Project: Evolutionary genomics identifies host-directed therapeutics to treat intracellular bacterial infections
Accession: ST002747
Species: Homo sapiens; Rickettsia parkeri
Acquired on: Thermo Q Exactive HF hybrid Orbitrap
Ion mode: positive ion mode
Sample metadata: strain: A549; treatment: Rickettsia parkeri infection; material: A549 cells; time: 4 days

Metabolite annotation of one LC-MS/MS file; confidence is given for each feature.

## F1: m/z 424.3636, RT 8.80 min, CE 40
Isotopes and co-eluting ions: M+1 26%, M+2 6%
88.113|100
89.061|23
301.808|17
239.150|14 (C10H23O6+ loss of C12H27N)
133.086|9
301.772|8
102.128|7
112.130|5
Identity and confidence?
Composition C22H50NO6+; not identified further. Class: Organooxygen compounds.

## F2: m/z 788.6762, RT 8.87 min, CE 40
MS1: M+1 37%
184.074|100 (C9H12O4+•)
301.785|62
81.071|48 (C6H9+)
67.055|41 (C5H7+)
88.113|38 (C5H14N+)
517.426|36
95.086|35 (C7H11+)
69.071|31 (C5H9+)
519.441|27
491.409|26
86.097|24 (C5H12N+)
55.055|24 (C4H7+)
79.055|23 (C6H7+)
545.458|22
93.071|22 (C7H9+)
83.087|22 (C6H11+)
121.102|20 (C9H13+)
109.102|19 (C8H13+)
125.000|17
97.102|16 (C7H13+)
135.117|13 (C10H15+)
573.489|10
Identity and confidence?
Precursor ion composition C49H90NO6+; no structure assigned.

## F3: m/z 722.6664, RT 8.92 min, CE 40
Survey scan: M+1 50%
69.071|100 (C5H9+)
339.290|95
311.258|91
55.055|81 (C4H7+)
423.384|79
687.630|77
83.086|75 (C6H11+)
451.415|74
81.071|73 (C6H9+)
95.086|69 (C7H11+)
67.055|66 (C5H7+)
57.071|54 (C4H9+)
97.102|41 (C7H13+)
313.274|36
71.086|30 (C5H11+)
57.034|30 (C3H5O+)
109.102|29 (C8H13+)
121.102|24 (C9H13+)
449.400|24
93.071|24 (C7H9+)
79.055|21 (C6H7+)
135.117|18 (C10H15+)
Which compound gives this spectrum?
[M+NH4]+ of DG 42:2, C45H84O5 (rule-based lipid annotation).

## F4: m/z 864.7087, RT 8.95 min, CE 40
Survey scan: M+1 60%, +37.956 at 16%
519.443|100 (C33H59O4+)
81.071|71 (C6H9+)
67.055|71 (C5H7+)
95.086|49 (C7H11+)
69.071|49 (C5H9+)
79.055|45 (C6H7+)
121.102|36 (C9H13+)
93.071|36 (C7H9+)
83.086|33 (C6H11+)
91.055|31 (C7H7+)
109.102|25 (C8H13+)
593.453|21
107.086|21 (C8H11+)
135.117|21 (C10H15+)
97.102|18 (C7H13+)
621.486|16
105.070|15 (C8H9+)
111.081|14 (C7H11O+)
117.070|13 (C9H9+)
131.086|11 (C10H11+)
283.227|11
301.771|11
What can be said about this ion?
Composition C55H94NO6+; not identified further.

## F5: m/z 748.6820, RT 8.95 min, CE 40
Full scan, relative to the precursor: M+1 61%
339.290|100
449.400|79
69.071|54 (C5H9+)
67.055|50 (C5H7+)
81.071|48 (C6H9+)
95.086|42 (C7H11+)
55.055|41 (C4H7+)
83.086|33 (C6H11+)
713.645|29
93.071|19 (C7H9+)
57.071|18 (C4H9+)
109.102|18 (C8H13+)
97.102|18 (C7H13+)
121.102|16 (C9H13+)
79.055|14 (C6H7+)
57.035|13 (C3H5O+)
301.787|12
107.087|10 (C8H11+)
71.086|9 (C5H11+)
135.117|8 (C10H15+)
123.118|8 (C9H15+)
311.258|7
What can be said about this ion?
Level 3: DG 18:1_26:2 | C47H86O5 | [M+NH4]+.

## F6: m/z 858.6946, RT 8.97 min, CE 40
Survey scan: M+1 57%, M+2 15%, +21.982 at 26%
184.074|100 (C5H15NO4P+)
717.677|84
86.097|29 (C5H12N+)
95.086|26 (C7H11+)
69.071|24 (C5H9+)
81.071|22 (C6H9+)
67.055|21 (C5H7+)
125.000|19 (C2H6O4P+)
71.086|18 (C5H11+)
83.086|16 (C6H11+)
88.113|12 (C5H14N+)
85.102|9 (C6H13+)
97.102|9 (C7H13+)
109.102|8 (C8H13+)
93.071|7 (C7H9+)
79.055|7 (C6H7+)
308.293|7
301.794|7
121.102|6 (C9H13+)
60.082|6 (C3H10N+)
98.985|4
123.118|4
Annotation?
Composition C49H97NO8P+; not identified further.

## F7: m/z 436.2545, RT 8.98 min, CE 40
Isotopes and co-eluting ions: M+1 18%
113.060|100 (C6H9O2+)
69.034|12 (C4H5O+)
301.793|6
Best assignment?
Ion C20H38NO9+, likely [M+NH4]+ of C20H34O9; structure open. Class: Carboxylic acids and derivatives.
Structure candidates for C20H34O9 [M+NH4]+, most likely first: C=C(C)C(=O)OCCOCCOCCOCCOCCOCCOC(=O)C(=C)C 56% | none of these 44%

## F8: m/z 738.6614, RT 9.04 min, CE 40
102.128|100
493.426|19
521.456|17
467.411|14 (C29H55O4+)
57.071|13 (C4H9+)
103.132|12
95.086|10 (C7H11+)
60.082|9
71.086|8 (C5H11+)
67.055|8 (C5H7+)
81.071|8 (C6H9+)
69.071|7 (C5H9+)
59.061|6
268.301|6 (C18H38N+)
74.098|5
55.055|5 (C4H7+)
109.102|4
83.087|4
85.102|4
269.304|3
637.674|3
495.444|3
What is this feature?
Composition C45H88NO6+; not identified further. Class: Glycerolipids.

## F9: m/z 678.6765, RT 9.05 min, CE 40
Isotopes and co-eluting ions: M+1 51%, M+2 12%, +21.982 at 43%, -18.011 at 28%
264.269|100
82.066|18 (C5H8N+)
282.280|10
660.667|8
252.269|8 (C17H34N+)
67.055|5 (C5H7+)
56.050|4 (C3H6N+)
96.081|4 (C6H10N+)
81.071|4
79.055|3
95.086|3
93.071|3
292.300|3
55.055|3
642.657|3
69.071|3
57.071|2
Which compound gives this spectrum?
ceramide; Cer 18:1;O2/26:0; C44H87NO3; [M+H]+. Double-bond positions are not determined.

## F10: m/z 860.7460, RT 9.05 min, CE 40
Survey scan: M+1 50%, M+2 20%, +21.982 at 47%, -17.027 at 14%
184.074|100 (C5H15NO4P+)
86.097|29 (C5H12N+)
125.000|19 (C2H6O4P+)
60.082|6 (C3H10N+)
71.074|3
102.129|3
104.108|2
Best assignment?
Level 3: PC O-42:0 | C50H102NO7P | [M+H]+.

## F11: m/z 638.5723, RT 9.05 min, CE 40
102.128|100
269.303|30
268.300|19
339.290|15
603.535|15
620.663|15
69.071|13 (C5H9+)
282.280|10
55.055|9 (C4H7+)
270.308|9
57.071|8 (C4H9+)
67.055|8 (C5H7+)
81.071|7 (C6H9+)
95.086|7 (C7H11+)
369.392|7
83.087|6 (C6H11+)
60.082|6
370.397|6
301.804|6
97.102|5 (C7H13+)
74.098|5
71.087|5 (C5H11+)
Which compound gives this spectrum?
Composition C39H76NO5+; not identified further.

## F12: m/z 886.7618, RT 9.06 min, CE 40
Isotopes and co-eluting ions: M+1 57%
184.074|100 (C5H15NO4P+)
86.097|28 (C5H12N+)
125.000|17 (C2H6O4P+)
71.074|3
301.804|3
886.771|3 (precursor)
98.985|3
104.107|2
Identity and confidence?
Level 3: PC O-44:1 | C52H104NO7P | [M+H]+. Only the total of carbons and double bonds is known.

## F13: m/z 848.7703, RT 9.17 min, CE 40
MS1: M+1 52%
102.128|100
85.102|23 (C6H13+)
74.097|4
60.082|3
301.771|3
301.815|3
Which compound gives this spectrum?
Composition C53H102NO6+; not identified further. Class: Glycerolipids.

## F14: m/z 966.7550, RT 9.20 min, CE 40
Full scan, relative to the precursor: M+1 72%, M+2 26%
621.489|100
91.055|69 (C7H7+)
67.055|59 (C5H7+)
79.055|52 (C6H7+)
81.071|48 (C6H9+)
93.071|43 (C7H9+)
95.086|34 (C7H11+)
105.071|30 (C8H9+)
131.086|29 (C10H11+)
121.102|25 (C9H13+)
117.070|25 (C9H9+)
69.071|20 (C5H9+)
119.086|20 (C9H11+)
107.086|18 (C8H11+)
695.506|18 (C47H67O4+)
135.117|17 (C10H15+)
129.070|17 (C10H9+)
145.101|16 (C11H13+)
83.086|15 (C6H11+)
133.102|12 (C10H13+)
385.276|12 (C25H37O3+)
143.086|12 (C11H11+)
Best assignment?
Level 3: TG 60:13 | C63H96O6 | [M+NH4]+.

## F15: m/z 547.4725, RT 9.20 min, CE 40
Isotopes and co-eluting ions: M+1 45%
547.474|100 (precursor)
69.071|53 (C5H9+)
81.071|45 (C6H9+)
67.055|43 (C5H7+)
55.055|38 (C4H7+)
95.086|28 (C7H11+)
83.086|27 (C6H11+)
79.055|22 (C6H7+)
121.102|20 (C9H13+)
93.071|18 (C7H9+)
97.102|16 (C7H13+)
237.222|16 (C16H29O+)
135.117|14 (C10H15+)
109.102|14 (C8H13+)
57.071|13 (C4H9+)
107.086|11 (C8H11+)
123.118|6 (C9H15+)
111.081|5 (C7H11O+)
219.211|5
149.134|4 (C11H17+)
137.133|4 (C10H17+)
71.086|4 (C5H11+)
Best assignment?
Composition C35H63O4+; not identified further. Class: Glycerolipids.

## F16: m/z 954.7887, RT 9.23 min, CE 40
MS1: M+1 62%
184.074|100 (C5H15NO4P+)
86.097|28 (C5H12N+)
125.000|19 (C2H6O4P+)
71.074|4
954.784|4 (precursor)
98.985|4 (H4O4P+)
301.788|3
What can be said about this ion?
[M+H]+ of PC 48:2, C56H108NO8P.

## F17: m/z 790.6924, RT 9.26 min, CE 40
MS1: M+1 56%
519.442|100
67.055|56 (C5H7+)
81.071|54 (C6H9+)
69.071|54 (C5H9+)
547.473|49
95.086|45 (C7H11+)
55.055|39 (C4H7+)
121.102|31 (C9H13+)
93.071|30 (C7H9+)
83.086|28 (C6H11+)
79.055|23 (C6H7+)
57.071|21 (C4H9+)
135.117|21 (C10H15+)
109.102|21 (C8H13+)
493.426|19
107.086|14 (C8H11+)
97.102|14 (C7H13+)
311.259|12 (C19H35O3+)
521.456|12
111.081|10 (C7H11O+)
545.458|10 (C35H61O4+)
71.086|10 (C5H11+)
Identity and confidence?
Level 3: TG 46:3 | C49H88O6 | [M+NH4]+. Sum composition; the individual chains are not resolved.

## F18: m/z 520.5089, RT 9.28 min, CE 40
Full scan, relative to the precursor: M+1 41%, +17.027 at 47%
264.269|100 (C18H34N+)
520.514|64 (precursor)
502.500|55
81.071|30 (C6H9+)
280.264|29
55.055|29 (C4H7+)
67.055|27 (C5H7+)
69.071|25 (C5H9+)
93.071|20 (C7H9+)
79.055|20 (C6H7+)
57.071|19 (C4H9+)
95.086|16 (C7H11+)
82.066|15 (C5H8N+)
83.087|14 (C6H11+)
102.129|12 (C6H16N+)
121.102|10 (C9H13+)
97.102|9 (C7H13+)
135.118|8 (C10H15+)
109.102|7 (C8H13+)
252.270|7 (C17H34N+)
282.281|7 (C18H36NO+)
301.771|7
Best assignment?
Composition C34H66NO2+; not identified further.

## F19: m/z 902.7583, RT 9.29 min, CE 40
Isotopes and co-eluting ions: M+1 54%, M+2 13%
184.074|100 (C5H15NO4P+)
86.097|27 (C5H12N+)
125.000|19 (C2H6O4P+)
98.985|3
102.128|3
71.074|3
902.760|2 (precursor)
Annotation?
Level 3: PC 44:0 | C52H104NO8P | [M+H]+.

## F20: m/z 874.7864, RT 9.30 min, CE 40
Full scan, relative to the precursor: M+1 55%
102.128|100
85.102|20 (C6H13+)
184.074|12 (C9H12O4+•)
86.097|5
74.097|4
301.785|3
125.000|2
What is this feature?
Composition C55H104NO6+; not identified further. Class: Glycerolipids.

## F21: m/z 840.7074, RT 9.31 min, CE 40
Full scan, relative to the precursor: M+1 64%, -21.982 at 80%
495.442|100
95.086|52 (C7H11+)
67.055|44 (C5H7+)
81.071|44 (C6H9+)
71.086|41 (C5H11+)
91.055|32 (C7H7+)
79.055|30 (C6H7+)
109.102|25 (C8H13+)
93.071|22 (C7H9+)
595.473|22
69.071|21 (C5H9+)
105.071|20 (C8H9+)
85.102|19 (C6H13+)
131.086|17 (C10H11+)
119.086|15 (C9H11+)
83.086|14 (C6H11+)
107.086|13 (C8H11+)
121.102|12 (C9H13+)
117.070|11 (C9H9+)
133.102|11 (C10H13+)
145.102|9 (C11H13+)
311.232|9
What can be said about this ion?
triacylglycerol; TG 50:6; C53H90O6; [M+NH4]+.

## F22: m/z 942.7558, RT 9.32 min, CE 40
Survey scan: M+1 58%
91.055|100 (C7H7+)
67.055|79 (C5H7+)
79.055|76 (C6H7+)
597.489|67
81.071|61 (C6H9+)
95.086|56 (C7H11+)
93.071|54 (C7H9+)
105.070|41 (C8H9+)
621.488|39
107.086|32 (C8H11+)
119.086|30 (C9H11+)
69.071|30 (C5H9+)
131.086|28 (C10H11+)
121.102|27 (C9H13+)
117.071|25 (C9H9+)
129.071|21 (C10H9+)
311.259|20
133.102|20 (C10H13+)
83.086|20 (C6H11+)
145.102|15 (C11H13+)
144.175|15
135.118|14 (C10H15+)
Identity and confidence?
Composition C61H100NO6+; not identified further. Class: Glycerolipids.

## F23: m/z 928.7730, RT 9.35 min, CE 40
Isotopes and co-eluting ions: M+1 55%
184.074|100 (C5H15NO4P+)
86.097|28 (C5H12N+)
125.000|20 (C2H6O4P+)
98.985|3
71.074|3
928.772|3 (precursor)
301.789|2
What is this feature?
[M+H]+ of PC 46:1, C54H106NO8P (rule-based lipid annotation).

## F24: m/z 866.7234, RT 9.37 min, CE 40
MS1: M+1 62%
521.457|100
67.055|43 (C5H7+)
81.071|39 (C6H9+)
95.086|37 (C7H11+)
69.071|29 (C5H9+)
91.055|27 (C7H7+)
79.055|25 (C6H7+)
93.071|23 (C7H9+)
71.086|17 (C5H11+)
121.102|14 (C9H13+)
595.474|14
83.086|14 (C6H11+)
109.102|14 (C8H13+)
621.488|13
131.086|12 (C10H11+)
105.070|12 (C8H9+)
107.086|11 (C8H11+)
97.102|10 (C7H13+)
117.070|10 (C9H9+)
135.117|9 (C10H15+)
85.102|9 (C6H13+)
119.086|8 (C9H11+)
Best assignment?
[M+NH4]+ of TG 52:7, C55H92O6 (rule-based lipid annotation).

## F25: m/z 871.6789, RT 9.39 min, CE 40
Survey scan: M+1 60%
871.680|100 (precursor)
81.071|15 (C6H9+)
67.055|15 (C5H7+)
69.071|13 (C5H9+)
95.086|12 (C7H11+)
301.812|12
71.086|10 (C5H11+)
543.439|9
79.055|9 (C6H7+)
301.770|8
83.086|7 (C6H11+)
91.055|7 (C7H7+)
121.102|6 (C9H13+)
109.102|5 (C8H13+)
351.231|5 (C22H32NaO2+)
617.455|5
71.075|4
85.102|4 (C6H13+)
65.039|4 (C5H5+)
61.934|4
Identity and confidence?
Ion formula probably C55H92NaO6+.
